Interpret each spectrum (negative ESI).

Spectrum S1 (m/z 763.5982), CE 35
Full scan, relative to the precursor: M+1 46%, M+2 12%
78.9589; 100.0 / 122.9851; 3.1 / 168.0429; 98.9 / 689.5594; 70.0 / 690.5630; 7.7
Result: Ion formula C41H84N2O8P-; adduct and structure open. Class: Sphingolipids. Eluted at 8.0 min.
Annotated peaks: m/z 689.5594 C38H78N2O6P- loss of C3H6O2; m/z 168.0429 C4H11NO4P-; m/z 78.9589 O3P-

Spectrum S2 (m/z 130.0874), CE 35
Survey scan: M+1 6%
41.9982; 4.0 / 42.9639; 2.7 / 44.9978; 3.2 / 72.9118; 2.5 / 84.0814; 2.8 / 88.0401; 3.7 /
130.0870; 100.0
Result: Ion formula C6H12NO2-; adduct and structure open. Eluted at 9.7 min.
Annotated peaks: m/z 130.0870 C6H12NO2- precursor; m/z 88.0401 C3H6NO2- loss of C3H6; m/z 84.0814 C5H10N- loss of CH2O2; m/z 44.9978 CHO2- loss of C5H11N; m/z 41.9982 CNO- loss of C5H12O

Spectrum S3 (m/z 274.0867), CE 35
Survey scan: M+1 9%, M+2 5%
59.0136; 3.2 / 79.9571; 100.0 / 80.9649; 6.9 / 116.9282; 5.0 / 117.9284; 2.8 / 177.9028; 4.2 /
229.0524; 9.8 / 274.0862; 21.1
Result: Ion C10H16N3O4S-, likely [M-H]- of C10H17N3O4S; structure open. Eluted at 10.4 min.
Structure candidates for C10H17N3O4S [M-H]-, most likely first: 0.19 Nc1ccc(N(CCO)CCS(=O)(=O)O)cc1N (in silico); 0.81 none of these
Annotated peaks: m/z 274.0862 C10H16N3O4S- precursor; m/z 80.9649 HO3S- loss of C10H15N3O

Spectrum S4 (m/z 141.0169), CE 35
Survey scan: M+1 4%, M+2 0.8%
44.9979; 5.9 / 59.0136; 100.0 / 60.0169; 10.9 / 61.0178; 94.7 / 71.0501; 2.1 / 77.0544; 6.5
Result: Unassigned. Eluted at 10.7 min.

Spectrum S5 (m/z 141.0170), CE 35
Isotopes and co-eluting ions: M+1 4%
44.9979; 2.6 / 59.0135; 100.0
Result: Ion formula C4H6NaO4-; adduct and structure open. This ion alone may not settle the call. Eluted at 8.9 min.
Annotated peaks: m/z 59.0135 C2H3O2- loss of C2H3NaO2

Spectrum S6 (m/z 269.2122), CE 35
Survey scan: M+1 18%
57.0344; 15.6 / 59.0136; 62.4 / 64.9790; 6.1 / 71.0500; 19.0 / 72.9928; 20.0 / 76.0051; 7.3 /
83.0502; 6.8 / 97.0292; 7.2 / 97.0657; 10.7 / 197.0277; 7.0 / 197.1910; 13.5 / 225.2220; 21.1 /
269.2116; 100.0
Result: Ion C16H29O3-, likely [M-H]- of C16H30O3; structure open. Eluted at 1.6 min.
Structure candidates for C16H30O3 [M-H]-, most likely first: 0.09 3-tridecyloxirane-2-carboxylic acid, CCCCCCCCCCCCCC1OC1C(=O)O; 0.07 4-[(2S)-2-hydroxytridecyl]oxetan-2-one, CCCCCCCCCCCC(O)CC1CC(=O)O1; 0.06 5-Oxohexadecanoic acid, CCCCCCCCCCCC(=O)CCCC(=O)O; 0.06 6-[(1S)-1-hydroxyundecyl]oxan-2-one, CCCCCCCCCCC(O)C1CCCC(=O)O1; 0.72 none of these
Annotated peaks: m/z 269.2116 C16H29O3- precursor; m/z 225.2220 C15H29O- loss of CO2; m/z 197.1910 C13H25O- loss of C3H4O2; m/z 97.0657 C6H9O- loss of C10H20O2; m/z 97.0292 C5H5O2- loss of C11H24O; m/z 83.0502 C5H7O- loss of C11H22O2; m/z 72.9928 C2HO3- loss of C14H28; m/z 71.0500 C4H7O- loss of C12H22O2; m/z 59.0136 C2H3O2-; m/z 57.0344 C3H5O-

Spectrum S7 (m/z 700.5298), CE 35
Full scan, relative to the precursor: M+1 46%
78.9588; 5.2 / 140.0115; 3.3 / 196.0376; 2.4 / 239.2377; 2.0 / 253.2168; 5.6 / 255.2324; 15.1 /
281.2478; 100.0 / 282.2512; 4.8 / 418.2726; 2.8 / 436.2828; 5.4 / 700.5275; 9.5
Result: Ion C39H75NO7P-, likely [M-H]- of C39H76NO7P; structure open. Class: Glycerophospholipids. Eluted at 5.9 min.
Annotated peaks: m/z 700.5275 C39H75NO7P- precursor; m/z 436.2828 C21H43NO6P-; m/z 281.2478 C18H33O2-; m/z 255.2324 C16H31O2-; m/z 253.2168 C16H29O2-; m/z 78.9588 O3P-

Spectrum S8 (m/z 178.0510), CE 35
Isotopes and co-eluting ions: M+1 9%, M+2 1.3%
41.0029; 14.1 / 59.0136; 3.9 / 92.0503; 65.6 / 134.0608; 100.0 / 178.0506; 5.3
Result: [M-H]- of 4-Acetamidobenzoic acid (C9H9NO3); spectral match. CC(=O)Nc1ccc(C(=O)O)cc1. Class: Benzene and substituted derivatives. Eluted at 5.2 min.
Annotated peaks: m/z 178.0506 C9H8NO3- precursor; m/z 134.0608 C8H8NO- loss of CO2; m/z 92.0503 C6H6N- loss of C3H2O3; m/z 59.0136 C2H3O2- loss of C7H5NO; m/z 41.0029 C2HO- loss of C7H7NO2

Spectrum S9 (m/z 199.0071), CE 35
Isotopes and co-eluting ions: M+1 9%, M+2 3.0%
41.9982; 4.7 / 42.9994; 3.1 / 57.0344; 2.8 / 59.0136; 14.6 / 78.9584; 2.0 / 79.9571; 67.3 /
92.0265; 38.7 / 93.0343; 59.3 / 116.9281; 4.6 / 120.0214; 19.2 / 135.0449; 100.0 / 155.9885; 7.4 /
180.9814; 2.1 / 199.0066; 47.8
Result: Ion formula C8H7O4S-; adduct and structure open. Class: Organooxygen compounds. Eluted at 1.5 min.
Annotated peaks: m/z 199.0066 C8H7O4S- precursor; m/z 135.0449 C8H7O2- loss of O2S; m/z 120.0214 C7H4O2-•; m/z 93.0343 C6H5O- loss of C2H2O3S; m/z 92.0265 C6H4O-•; m/z 59.0136 C2H3O2- loss of C6H4O2S

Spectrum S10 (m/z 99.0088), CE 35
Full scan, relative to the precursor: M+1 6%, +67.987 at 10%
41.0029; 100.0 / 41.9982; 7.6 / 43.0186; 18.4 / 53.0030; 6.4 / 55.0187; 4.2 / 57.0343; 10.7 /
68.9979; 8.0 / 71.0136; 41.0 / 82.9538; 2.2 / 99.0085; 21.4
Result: Ion formula C4H3O3-; adduct and structure open. Eluted at 7.0 min.
Annotated peaks: m/z 99.0085 C4H3O3- precursor; m/z 71.0136 C3H3O2- loss of CO; m/z 68.9979 C3HO2- loss of CH2O; m/z 55.0187 C3H3O- loss of CO2; m/z 53.0030 C3HO- loss of CH2O2; m/z 43.0186 C2H3O- loss of C2O2; m/z 41.0029 C2HO- loss of C2H2O2

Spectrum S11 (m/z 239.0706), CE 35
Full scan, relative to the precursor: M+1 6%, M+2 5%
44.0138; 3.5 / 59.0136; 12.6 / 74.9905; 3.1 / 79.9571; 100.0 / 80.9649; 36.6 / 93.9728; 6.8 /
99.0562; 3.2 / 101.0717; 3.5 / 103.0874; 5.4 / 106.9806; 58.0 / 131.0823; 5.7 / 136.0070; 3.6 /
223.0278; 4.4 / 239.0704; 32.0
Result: Ion C7H15N2O5S-, likely [M-H]- of C7H16N2O5S; structure open. Eluted at 10.8 min.
Annotated peaks: m/z 239.0704 C7H15N2O5S- precursor; m/z 131.0823 C5H11N2O2- loss of C2H4O3S; m/z 106.9806 C2H3O3S- loss of C5H12N2O2; m/z 103.0874 C4H11N2O- loss of C3H4O4S; m/z 80.9649 HO3S- loss of C7H14N2O2; m/z 59.0136 C2H3O2- loss of C5H12N2O3S

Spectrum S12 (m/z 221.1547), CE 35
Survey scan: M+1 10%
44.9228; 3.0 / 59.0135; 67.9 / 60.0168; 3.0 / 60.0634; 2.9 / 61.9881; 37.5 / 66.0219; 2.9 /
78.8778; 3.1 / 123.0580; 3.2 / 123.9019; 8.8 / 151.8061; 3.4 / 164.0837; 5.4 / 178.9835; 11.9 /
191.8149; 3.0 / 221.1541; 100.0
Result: Ion formula C14H21O2-; adduct and structure open. Class: Benzene and substituted derivatives. Eluted at 7.4 min.
Annotated peaks: m/z 221.1541 C14H21O2- precursor; m/z 59.0135 C2H3O2- loss of C12H18

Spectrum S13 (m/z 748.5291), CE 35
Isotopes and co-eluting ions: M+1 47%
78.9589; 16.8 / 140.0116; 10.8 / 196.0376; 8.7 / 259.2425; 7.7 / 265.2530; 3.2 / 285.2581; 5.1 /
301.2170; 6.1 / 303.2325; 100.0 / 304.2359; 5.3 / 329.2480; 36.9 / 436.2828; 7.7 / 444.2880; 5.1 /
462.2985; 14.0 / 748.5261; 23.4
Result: Ion C43H75NO7P-, likely [M-H]- of C43H76NO7P; structure open. Class: Glycerophospholipids. Eluted at 5.3 min.
Annotated peaks: m/z 748.5261 C43H75NO7P- precursor; m/z 462.2985 C23H45NO6P-; m/z 444.2880 C23H43NO5P-; m/z 436.2828 C21H43NO6P-; m/z 329.2480 C22H33O2-; m/z 303.2325 C20H31O2-; m/z 301.2170 C20H29O2-; m/z 285.2581 C21H33-; m/z 259.2425 C19H31-; m/z 196.0376 C5H11NO5P-; m/z 140.0116 C2H7NO4P-; m/z 78.9589 O3P-

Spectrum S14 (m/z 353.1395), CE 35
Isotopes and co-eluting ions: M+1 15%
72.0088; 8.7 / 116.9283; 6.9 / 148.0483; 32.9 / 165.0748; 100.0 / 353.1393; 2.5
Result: No annotation. Eluted at 9.7 min.

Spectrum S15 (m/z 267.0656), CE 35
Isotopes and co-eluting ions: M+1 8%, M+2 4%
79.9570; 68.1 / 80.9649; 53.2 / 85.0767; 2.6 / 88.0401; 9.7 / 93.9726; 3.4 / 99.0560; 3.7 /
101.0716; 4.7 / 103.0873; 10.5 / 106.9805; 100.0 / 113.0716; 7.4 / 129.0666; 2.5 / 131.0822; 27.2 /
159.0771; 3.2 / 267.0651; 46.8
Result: Ion C8H15N2O6S-, likely [M-H]- of C8H16N2O6S; structure open. Eluted at 9.8 min.
Structure candidates for C8H16N2O6S [M-H]-, most likely first: 0.48 O=CN(CCO)CCN(C=O)CCS(=O)(=O)O; 0.52 none of these
Annotated peaks: m/z 267.0651 C8H15N2O6S- precursor; m/z 131.0822 C5H11N2O2- loss of C3H4O4S; m/z 113.0716 C5H9N2O- loss of C3H6O5S; m/z 106.9805 C2H3O3S- loss of C6H12N2O3; m/z 103.0873 C4H11N2O- loss of C4H4O5S; m/z 101.0716 C4H9N2O- loss of C4H6O5S; m/z 88.0401 C3H6NO2- loss of C5H9NO4S; m/z 80.9649 HO3S- loss of C8H14N2O3

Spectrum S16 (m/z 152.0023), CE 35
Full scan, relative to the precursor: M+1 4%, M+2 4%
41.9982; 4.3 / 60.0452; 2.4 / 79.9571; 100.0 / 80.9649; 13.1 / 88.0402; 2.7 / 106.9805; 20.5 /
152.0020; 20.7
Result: Ion C3H6NO4S-, likely [M-H]- of C3H7NO4S; structure open. Class: Organic sulfonic acids and derivatives. Eluted at 8.5 min.
Structure candidates for C3H7NO4S [M-H]-, most likely first: 0.19 2-formamidoethanesulfonic acid, O=CNCCS(=O)(=O)O (in silico); 0.81 none of these
Annotated peaks: m/z 152.0020 C3H6NO4S- precursor; m/z 106.9805 C2H3O3S- loss of CH3NO; m/z 80.9649 HO3S- loss of C3H5NO; m/z 41.9982 CNO- loss of C2H6O3S

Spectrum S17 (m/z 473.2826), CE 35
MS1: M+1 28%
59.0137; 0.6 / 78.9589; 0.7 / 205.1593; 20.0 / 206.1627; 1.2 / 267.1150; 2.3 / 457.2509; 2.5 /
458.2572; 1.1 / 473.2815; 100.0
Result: Ion C28H42O4P-, likely [M-H]- of C28H43O4P; structure open. Eluted at 0.9 min.
Structure candidates for C28H43O4P [M-H]-, most likely first: 0.44 bis(2,4-ditert-butylphenyl) hydrogen phosphate, CC(C)(C)c1ccc(OP(=O)(O)Oc2ccc(C(C)(C)C)cc2C(C)(C)C)c(C(C)(C)C)c1; 0.11 bis(3,5-ditert-butyl-4-hydroxyphenyl)phosphinic acid, CC(C)(C)c1cc(P(=O)(O)c2cc(C(C)(C)C)c(O)c(C(C)(C)C)c2)cc(C(C)(C)C)c1O; 0.04 bis(3,5-ditert-butylphenyl) hydrogen phosphate, CC(C)(C)c1cc(OP(=O)(O)Oc2cc(C(C)(C)C)cc(C(C)(C)C)c2)cc(C(C)(C)C)c1; 0.41 none of these
Annotated peaks: m/z 473.2815 C28H42O4P- precursor; m/z 457.2509 C27H38O4P- loss of CH4; m/z 267.1150 C14H20O3P-; m/z 205.1593 C14H21O-

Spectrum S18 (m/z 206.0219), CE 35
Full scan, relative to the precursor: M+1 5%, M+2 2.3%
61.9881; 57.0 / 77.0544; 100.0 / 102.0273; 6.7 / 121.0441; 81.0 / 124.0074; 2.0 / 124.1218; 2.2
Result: No annotation. Eluted at 10.7 min.

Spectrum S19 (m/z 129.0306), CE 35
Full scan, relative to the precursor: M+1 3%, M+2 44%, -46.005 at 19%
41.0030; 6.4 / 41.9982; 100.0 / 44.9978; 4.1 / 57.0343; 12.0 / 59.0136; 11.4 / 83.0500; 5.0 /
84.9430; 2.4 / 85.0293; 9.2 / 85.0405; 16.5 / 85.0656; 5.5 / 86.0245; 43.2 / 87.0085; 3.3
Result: Ion formula C4H5N2O3-; adduct and structure open. Class: Carboxylic acids and derivatives. Eluted at 10.3 min.
Annotated peaks: m/z 86.0245 C3H4NO2- loss of HNCO; m/z 85.0405 C3H5N2O- loss of CO2; m/z 59.0136 C2H3O2- loss of C2H2N2O; m/z 57.0343 C3H5O- loss of CN2O2; m/z 44.9978 CHO2- loss of C3H4N2O; m/z 41.9982 CNO- loss of C3H5NO2; m/z 41.0030 C2HO- loss of C2H4N2O2

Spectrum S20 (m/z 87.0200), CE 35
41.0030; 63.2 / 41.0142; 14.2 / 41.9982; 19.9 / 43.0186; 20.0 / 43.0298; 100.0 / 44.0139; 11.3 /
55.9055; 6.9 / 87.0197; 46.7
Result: Ion formula C2H3N2O2-; adduct and structure open. Class: Carboxylic acids and derivatives. Eluted at 10.0 min.
Annotated peaks: m/z 87.0197 C2H3N2O2- precursor; m/z 44.0139 CH2NO- loss of HNCO; m/z 41.9982 CNO- loss of CH3NO

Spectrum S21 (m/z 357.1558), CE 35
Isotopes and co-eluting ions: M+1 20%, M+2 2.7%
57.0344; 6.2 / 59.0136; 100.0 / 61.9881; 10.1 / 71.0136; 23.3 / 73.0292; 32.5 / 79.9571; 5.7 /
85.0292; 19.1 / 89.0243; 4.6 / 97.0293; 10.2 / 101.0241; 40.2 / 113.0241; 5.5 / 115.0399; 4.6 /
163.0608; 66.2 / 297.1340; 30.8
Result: Ion formula C17H25O8-; adduct and structure open. Eluted at 2.1 min.
Annotated peaks: m/z 297.1340 C15H21O6- loss of C2H4O2; m/z 163.0608 C6H11O5- loss of C11H14O3; m/z 115.0399 C5H7O3-; m/z 113.0241 C5H5O3-; m/z 101.0241 C4H5O3-; m/z 97.0293 C5H5O2-; m/z 89.0243 C3H5O3-; m/z 85.0292 C4H5O2-; m/z 73.0292 C3H5O2-; m/z 71.0136 C3H3O2-; m/z 59.0136 C2H3O2-; m/z 57.0344 C3H5O-

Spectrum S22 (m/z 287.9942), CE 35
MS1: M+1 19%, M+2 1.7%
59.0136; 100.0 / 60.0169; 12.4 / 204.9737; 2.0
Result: Not annotated. Eluted at 5.3 min.

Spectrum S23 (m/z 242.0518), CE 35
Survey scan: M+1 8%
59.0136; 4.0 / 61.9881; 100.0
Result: Ion formula C6H12NO9-; adduct and structure open. Eluted at 10.3 min.

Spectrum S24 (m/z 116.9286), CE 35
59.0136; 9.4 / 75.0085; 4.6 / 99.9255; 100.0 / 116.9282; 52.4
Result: Unassigned. Eluted at 10.2 min.

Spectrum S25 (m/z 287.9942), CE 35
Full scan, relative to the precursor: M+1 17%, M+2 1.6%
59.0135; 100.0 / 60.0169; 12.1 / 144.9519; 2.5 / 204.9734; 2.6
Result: Unknown. Eluted at 6.6 min.

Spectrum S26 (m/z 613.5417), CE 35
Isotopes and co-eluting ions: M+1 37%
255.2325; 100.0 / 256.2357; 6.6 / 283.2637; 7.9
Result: Ion formula C37H73O6-; adduct and structure open. Eluted at 1.1 min.
Annotated peaks: m/z 283.2637 C18H35O2-; m/z 255.2325 C16H31O2-

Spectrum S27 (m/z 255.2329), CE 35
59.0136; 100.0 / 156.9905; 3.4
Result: Ion C16H31O2-, likely [M-H]- of C16H32O2; structure open. Class: Fatty Acyls. Eluted at 9.9 min.
Structure candidates for C16H32O2 [M-H]-, most likely first: 0.30 Palmitic acid, CCCCCCCCCCCCCCCC(=O)O; 0.07 Tetradecyl acetate, CCCCCCCCCCCCCCOC(C)=O; 0.63 none of these
Annotated peaks: m/z 59.0136 C2H3O2- loss of C14H28

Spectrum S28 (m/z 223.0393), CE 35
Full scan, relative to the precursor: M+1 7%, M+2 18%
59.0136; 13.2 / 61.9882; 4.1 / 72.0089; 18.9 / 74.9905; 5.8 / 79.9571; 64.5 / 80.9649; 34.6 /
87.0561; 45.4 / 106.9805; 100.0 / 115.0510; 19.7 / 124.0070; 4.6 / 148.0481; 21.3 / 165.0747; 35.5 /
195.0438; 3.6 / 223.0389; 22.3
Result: Ion C6H11N2O5S-, likely [M-H]- of C6H12N2O5S; structure open. Class: Carboxylic acids and derivatives. Eluted at 9.6 min.
Annotated peaks: m/z 223.0389 C6H11N2O5S- precursor; m/z 124.0070 C2H6NO3S- loss of C4H5NO2; m/z 115.0510 C4H7N2O2- loss of C2H4O3S; m/z 106.9805 C2H3O3S- loss of C4H8N2O2; m/z 87.0561 C3H7N2O- loss of C3H4O4S; m/z 80.9649 HO3S- loss of C6H10N2O2; m/z 74.9905 C2H3OS- loss of C4H8N2O4; m/z 72.0089 C2H2NO2- loss of C4H9NO3S; m/z 59.0136 C2H3O2- loss of C4H8N2O3S

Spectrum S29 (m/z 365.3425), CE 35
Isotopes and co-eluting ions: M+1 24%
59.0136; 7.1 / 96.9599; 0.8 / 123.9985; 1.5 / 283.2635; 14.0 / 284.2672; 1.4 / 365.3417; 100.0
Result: Ion C24H45O2-, likely [M-H]- of C24H46O2; structure open. Eluted at 1.1 min.
Annotated peaks: m/z 365.3417 C24H45O2- precursor; m/z 283.2635 C18H35O2- loss of C6H10; m/z 59.0136 C2H3O2-

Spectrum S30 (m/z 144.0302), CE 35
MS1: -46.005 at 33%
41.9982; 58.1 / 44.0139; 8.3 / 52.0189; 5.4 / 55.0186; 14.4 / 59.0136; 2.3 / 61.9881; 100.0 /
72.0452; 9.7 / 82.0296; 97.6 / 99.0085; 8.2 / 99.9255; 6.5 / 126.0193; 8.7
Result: Ion formula C5H6NO4-; adduct and structure open. Eluted at 10.4 min.
Annotated peaks: m/z 126.0193 C5H4NO3- loss of H2O; m/z 99.0085 C4H3O3- loss of CH3NO; m/z 82.0296 C4H4NO- loss of CH2O3; m/z 72.0452 C3H6NO- loss of C2O3; m/z 55.0186 C3H3O- loss of C2H3NO3; m/z 52.0189 C3H2N- loss of C2H4O4; m/z 44.0139 CH2NO- loss of C4H4O3; m/z 41.9982 CNO- loss of C4H6O3

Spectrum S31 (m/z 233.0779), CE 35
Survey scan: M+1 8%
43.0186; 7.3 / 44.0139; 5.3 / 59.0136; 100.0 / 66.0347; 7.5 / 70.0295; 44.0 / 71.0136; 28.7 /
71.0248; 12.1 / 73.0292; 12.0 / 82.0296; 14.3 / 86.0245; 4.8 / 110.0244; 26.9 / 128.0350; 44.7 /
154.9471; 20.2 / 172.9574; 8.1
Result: Ion C8H13N2O6-, likely [M-H]- of C8H14N2O6; structure open. Eluted at 10.6 min.
Annotated peaks: m/z 128.0350 C5H6NO3- loss of C3H7NO3; m/z 110.0244 C5H4NO2- loss of C3H9NO4; m/z 86.0245 C3H4NO2- loss of C5H9NO4; m/z 82.0296 C4H4NO- loss of C4H9NO5; m/z 73.0292 C3H5O2- loss of C5H8N2O4; m/z 71.0248 C2H3N2O- loss of C6H10O5; m/z 71.0136 C3H3O2- loss of C5H10N2O4; m/z 70.0295 C3H4NO- loss of C5H9NO5; m/z 66.0347 C4H4N- loss of C4H9NO6; m/z 59.0136 C2H3O2- loss of C6H10N2O4; m/z 44.0139 CH2NO- loss of C7H11NO5; m/z 43.0186 C2H3O- loss of C6H10N2O5

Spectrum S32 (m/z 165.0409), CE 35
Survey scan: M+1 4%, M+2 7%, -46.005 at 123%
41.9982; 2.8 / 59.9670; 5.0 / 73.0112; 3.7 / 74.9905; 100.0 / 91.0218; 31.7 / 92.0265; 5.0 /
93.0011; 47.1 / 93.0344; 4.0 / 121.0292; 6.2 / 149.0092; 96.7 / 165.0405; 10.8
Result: Unknown. Eluted at 1.3 min.

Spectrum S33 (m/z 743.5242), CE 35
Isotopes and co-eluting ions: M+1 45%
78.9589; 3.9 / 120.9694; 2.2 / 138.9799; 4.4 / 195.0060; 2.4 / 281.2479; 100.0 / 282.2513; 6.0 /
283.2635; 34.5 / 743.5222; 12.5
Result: Formula C41H77O9P ([M-H]-), rings plus double bonds: 4. No structure assigned. Eluted at 4.1 min.
Annotated peaks: m/z 743.5222 C41H76O9P- precursor; m/z 283.2635 C18H35O2-; m/z 281.2479 C18H33O2-; m/z 138.9799 C2H4O5P-

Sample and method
Sample origin: Homo sapiens
Instrument: Thermo Orbitrap Fusion Lumos Tribrid
Preparation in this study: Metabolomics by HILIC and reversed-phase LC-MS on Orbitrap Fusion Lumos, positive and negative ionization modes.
Run details: treatment: untreated control; health: leukemia, short-term responder to CD19 CAR T therapy; material: CAR-T cells; method: HILIC negative mode
Title: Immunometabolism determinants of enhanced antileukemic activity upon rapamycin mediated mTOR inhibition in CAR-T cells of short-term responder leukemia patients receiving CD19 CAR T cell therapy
